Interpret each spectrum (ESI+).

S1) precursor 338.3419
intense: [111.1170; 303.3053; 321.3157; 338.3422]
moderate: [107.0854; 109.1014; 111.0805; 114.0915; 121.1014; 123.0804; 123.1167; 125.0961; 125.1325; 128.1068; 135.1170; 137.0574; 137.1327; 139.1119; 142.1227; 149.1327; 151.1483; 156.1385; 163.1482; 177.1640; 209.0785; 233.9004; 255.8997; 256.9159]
Level 3: C22H43NO | [M+H]+ | FA 22:1 amide or isomer. Eluted at 492 s.
Peaks: m/z 338.3422 C22H44NO+ (precursor) | m/z 321.3157 C22H41O+ loss of NH3 | m/z 303.3053 C22H39+ loss of H2O + NH3 | m/z 177.1640 C13H21+ | m/z 163.1482 C12H19+ | m/z 156.1385 C9H18NO+ | m/z 149.1327 C11H17+ | m/z 142.1227 C8H16NO+ | m/z 139.1119 C9H15O+ | m/z 137.1327 C10H17+ | m/z 135.1170 C10H15+ | m/z 128.1068 C7H14NO+ | m/z 125.0961 C8H13O+ | m/z 123.1167 C9H15+ | m/z 121.1014 C9H13+ | m/z 114.0915 C6H12NO+ | m/z 111.1170 C8H15+ | m/z 109.1014 C8H13+ | m/z 107.0854 C8H11+

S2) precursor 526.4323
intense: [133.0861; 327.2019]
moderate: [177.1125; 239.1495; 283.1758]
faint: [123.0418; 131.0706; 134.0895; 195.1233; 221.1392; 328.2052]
C27H60NO8+; most likely C27H56O8 as [M+NH4]+. No structure assigned. Eluted at 481 s.
Peaks: m/z 327.2019 C14H31O8+ | m/z 283.1758 C12H27O7+ | m/z 239.1495 C10H23O6+
Ranked candidates for C27H56O8 [M+NH4]+: CCCCCCCCCCCCCOCCOCCOCCOCCOCCOCCOCCO, p=0.17 | CCCCCCCCCCCC(C)OCCOCCOCCOCCOCCOCCOCCO (in silico), p=0.09 | something else, p=0.74

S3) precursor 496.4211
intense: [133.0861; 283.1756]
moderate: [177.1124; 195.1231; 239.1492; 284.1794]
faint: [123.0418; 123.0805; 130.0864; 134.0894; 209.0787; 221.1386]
C26H58NO7+; most likely C26H54O7 as [M+NH4]+. No structure assigned. Eluted at 495 s.
Peaks: m/z 283.1756 C12H27O7+ | m/z 239.1492 C10H23O6+ | m/z 195.1231 C8H19O5+
Ranked candidates for C26H54O7 [M+NH4]+: 3,6,9,12,15,18-Hexaoxadotriacontan-1-ol, CCCCCCCCCCCCCCOCCOCCOCCOCCOCCOCCO, p=0.43 | CCCCCCCCCCCCC(C)OCCOCCOCCOCCOCCOCCO (in silico), p=0.07 | something else, p=0.50

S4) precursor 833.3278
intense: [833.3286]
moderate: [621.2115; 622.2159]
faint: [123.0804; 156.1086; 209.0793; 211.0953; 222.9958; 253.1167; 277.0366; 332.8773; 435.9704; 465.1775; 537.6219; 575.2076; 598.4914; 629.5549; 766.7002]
No annotation. Eluted at 477 s.

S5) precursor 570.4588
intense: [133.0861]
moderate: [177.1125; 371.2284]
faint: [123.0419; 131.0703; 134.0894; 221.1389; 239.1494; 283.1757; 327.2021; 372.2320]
C29H64NO9+; most likely C29H60O9 as [M+NH4]+. No structure assigned. Eluted at 480 s.
Peaks: m/z 371.2284 C16H35O9+ | m/z 327.2021 C14H31O8+ | m/z 177.1125 C8H17O4+ | m/z 133.0861 C6H13O3+
Ranked candidates for C29H60O9 [M+NH4]+: CCCCCCCCCCCC(C)OCCOCCOCCOCCOCCOCCOCCOCCO, p=0.27 | CCCCCCCCCCCCCOCCOCCOCCOCCOCCOCCOCCOCCO, p=0.18 | something else, p=0.55

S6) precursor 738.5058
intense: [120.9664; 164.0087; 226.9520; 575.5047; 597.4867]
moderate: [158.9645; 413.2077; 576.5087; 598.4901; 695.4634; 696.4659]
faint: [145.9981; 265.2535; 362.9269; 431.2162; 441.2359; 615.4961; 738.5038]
C39H74NNaO8P+; most likely C39H74NO8P as [M+Na]+. No structure assigned. Eluted at 645 s.
Peaks: m/z 738.5038 C39H74NNaO8P+ (precursor) | m/z 695.4634 C37H69NaO8P+ loss of C2H5N | m/z 575.5047 C37H67O4+ | m/z 164.0087 C2H8NNaO4P+

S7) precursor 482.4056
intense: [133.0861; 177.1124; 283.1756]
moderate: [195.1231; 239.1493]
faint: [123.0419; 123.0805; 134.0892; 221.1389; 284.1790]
C25H56NO7+; most likely C25H52O7 as [M+NH4]+. No structure assigned. Eluted at 482 s.
Peaks: m/z 283.1756 C12H27O7+ | m/z 239.1493 C10H23O6+ | m/z 195.1231 C8H19O5+
Ranked candidates for C25H52O7 [M+NH4]+: CCCCCCCCCCCCCOCCOCCOCCOCCOCCOCCO, p=0.24 | CCCCCCCCCCCC(C)OCCOCCOCCOCCOCCOCCO (in silico), p=0.08 | something else, p=0.68

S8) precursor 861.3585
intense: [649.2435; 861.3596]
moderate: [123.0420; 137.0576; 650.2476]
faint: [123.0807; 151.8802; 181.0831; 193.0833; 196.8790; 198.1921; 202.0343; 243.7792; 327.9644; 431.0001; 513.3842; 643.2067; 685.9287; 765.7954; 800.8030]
No annotation. Eluted at 498 s.

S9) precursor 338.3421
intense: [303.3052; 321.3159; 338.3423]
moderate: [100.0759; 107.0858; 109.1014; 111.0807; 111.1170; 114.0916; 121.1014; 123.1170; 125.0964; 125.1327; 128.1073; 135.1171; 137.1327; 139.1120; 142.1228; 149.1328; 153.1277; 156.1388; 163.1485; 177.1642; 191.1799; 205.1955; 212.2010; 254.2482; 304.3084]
C22H43NO, seen as [M+H]+: FA 22:1 amide. Double-bond position and branching are not determined. Eluted at 531 s.
Peaks: m/z 338.3423 C22H44NO+ (precursor) | m/z 321.3159 C22H41O+ loss of NH3 | m/z 303.3052 C22H39+ loss of H2O + NH3 | m/z 254.2482 C16H32NO+ loss of C6H12 | m/z 212.2010 C13H26NO+ | m/z 177.1642 C13H21+ | m/z 163.1485 C12H19+ | m/z 156.1388 C9H18NO+ | m/z 153.1277 C10H17O+ | m/z 149.1328 C11H17+ | m/z 142.1228 C8H16NO+ | m/z 139.1120 C9H15O+ | m/z 137.1327 C10H17+ | m/z 135.1171 C10H15+ | m/z 128.1073 C7H14NO+ | m/z 125.1327 C9H17+ | m/z 123.1170 C9H15+ | m/z 121.1014 C9H13+ | m/z 114.0916 C6H12NO+ | m/z 111.1170 C8H15+ | m/z 109.1014 C8H13+

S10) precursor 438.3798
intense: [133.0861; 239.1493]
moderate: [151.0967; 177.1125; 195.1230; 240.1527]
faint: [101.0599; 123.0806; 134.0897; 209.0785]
C23H52NO6+; most likely C23H48O6 as [M+NH4]+. No structure assigned. Class: Organooxygen compounds. Eluted at 483 s.
Peaks: m/z 239.1493 C10H23O6+ | m/z 195.1230 C8H19O5+ | m/z 151.0967 C6H15O4+
Ranked candidates for C23H48O6 [M+NH4]+: 2-[2-[2-[2-(2-tridecoxyethoxy)ethoxy]ethoxy]ethoxy]ethanol, CCCCCCCCCCCCCOCCOCCOCCOCCOCCO, p=0.13 | CCCCCCCCCCCC(C)OCCOCCOCCOCCOCCO (in silico), p=0.12 | something else, p=0.75

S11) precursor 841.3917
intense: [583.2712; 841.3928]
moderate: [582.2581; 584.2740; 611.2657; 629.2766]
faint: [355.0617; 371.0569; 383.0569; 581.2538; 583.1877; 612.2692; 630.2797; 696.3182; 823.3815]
Not annotated. Eluted at 500 s.

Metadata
Species: Mycobacterium sp. OK887
Mass spectrometer: Q Exactive
This injection: method: C18 reverse phase, positive mode, Q Exactive; strain: Mycobacterium sp. OK887; material: culture supernatant; extract: methanol-water (1:1); medium: R2A
Data set: Populus trees 153 microbial isolates
Repository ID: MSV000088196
